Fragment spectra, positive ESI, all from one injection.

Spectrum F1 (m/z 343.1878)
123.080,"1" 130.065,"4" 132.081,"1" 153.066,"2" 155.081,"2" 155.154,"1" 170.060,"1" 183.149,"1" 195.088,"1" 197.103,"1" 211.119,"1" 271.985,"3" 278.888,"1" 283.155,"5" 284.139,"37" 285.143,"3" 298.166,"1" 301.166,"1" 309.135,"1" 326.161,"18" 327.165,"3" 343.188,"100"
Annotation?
Ion C17H23N6O2+, likely [M+H]+ of C17H22N6O2; structure open. RT 63 s.
Annotated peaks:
343.188 C17H23N6O2+ (precursor)
326.161 C17H20N5O2+
284.139 C16H18N3O2+
283.155 C16H19N4O+
155.081 C7H11N2O2+
153.066 C7H9N2O2+
130.065 C9H8N+
Structure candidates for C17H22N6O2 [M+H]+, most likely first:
NC(N)=NCCCC1NC(=O)C(Cc2c[nH]c3ccccc23)NC1=O: 0.18
not listed: 0.82

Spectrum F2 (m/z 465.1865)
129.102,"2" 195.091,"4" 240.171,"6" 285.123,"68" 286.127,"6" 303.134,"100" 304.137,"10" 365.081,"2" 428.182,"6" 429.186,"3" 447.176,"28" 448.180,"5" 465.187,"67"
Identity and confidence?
Ion C22H29N2O9+, likely [M+H]+ of C22H28N2O9; structure open. RT 106 s.
Annotated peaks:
465.187 C22H29N2O9+ (precursor)
447.176 C22H27N2O8+
303.134 C16H19N2O4+
285.123 C16H17N2O3+

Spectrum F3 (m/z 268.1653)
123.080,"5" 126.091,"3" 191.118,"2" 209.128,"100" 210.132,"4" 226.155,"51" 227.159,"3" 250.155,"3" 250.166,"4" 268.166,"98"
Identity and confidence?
Ion C13H22N3O3+, likely [M+H]+ of C13H21N3O3; structure open. Class: Carboxylic acids and derivatives. RT 69 s.
Annotated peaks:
268.166 C13H22N3O3+ (precursor)
226.155 C11H20N3O2+
209.128 C11H17N2O2+
123.080 C8H11O+
Structure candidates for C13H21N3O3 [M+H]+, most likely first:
CC(=O)NCCCCC1NC(=O)C2CCCN2C1=O (in silico): 0.21
not listed: 0.79

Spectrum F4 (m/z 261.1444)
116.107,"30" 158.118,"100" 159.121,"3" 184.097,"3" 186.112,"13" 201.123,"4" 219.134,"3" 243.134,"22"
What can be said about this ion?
Ion C11H21N2O5+, likely [M+H]+ of C11H20N2O5; structure open. Class: Carboxylic acids and derivatives. RT 100 s.
Annotated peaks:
243.134 C11H19N2O4+
186.112 C9H16NO3+
158.118 C8H16NO2+
116.107 C6H14NO+

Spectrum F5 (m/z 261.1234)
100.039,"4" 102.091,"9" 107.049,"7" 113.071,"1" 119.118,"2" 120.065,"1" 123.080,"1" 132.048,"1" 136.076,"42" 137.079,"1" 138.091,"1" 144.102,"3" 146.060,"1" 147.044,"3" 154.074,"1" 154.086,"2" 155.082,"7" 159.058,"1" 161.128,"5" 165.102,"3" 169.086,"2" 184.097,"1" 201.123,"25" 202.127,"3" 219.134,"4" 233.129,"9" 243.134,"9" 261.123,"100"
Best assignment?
cyclo(tyrosyl-prolyl), O=C1NC(Cc2ccc(O)cc2)C(=O)N2CCCC12 or a close isomer (C14H16N2O3, [M+H]+). Class: Carboxylic acids and derivatives. RT 91 s.
Annotated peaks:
261.123 C14H17N2O3+ (precursor)
233.129 C13H17N2O2+
169.086 C9H13O3+
165.102 C9H13N2O+
155.082 C7H11N2O2+
147.044 C9H7O2+
136.076 C8H10NO+
107.049 C7H7O+
102.091 C5H12NO+
100.039 C4H6NO2+
Structure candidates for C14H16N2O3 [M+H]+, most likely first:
cyclo(tyrosyl-prolyl), O=C1NC(Cc2ccc(O)cc2)C(=O)N2CCCC12: 0.50
not listed: 0.50

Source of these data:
Source: Streptomyces sp.
Acquired on: Q Exactive
This injection: material: culture extract; time: 14 days; medium: ISP-2 agar; method: C18 reversed phase, positive mode DDA, Q Exactive; extract: methanol
Study: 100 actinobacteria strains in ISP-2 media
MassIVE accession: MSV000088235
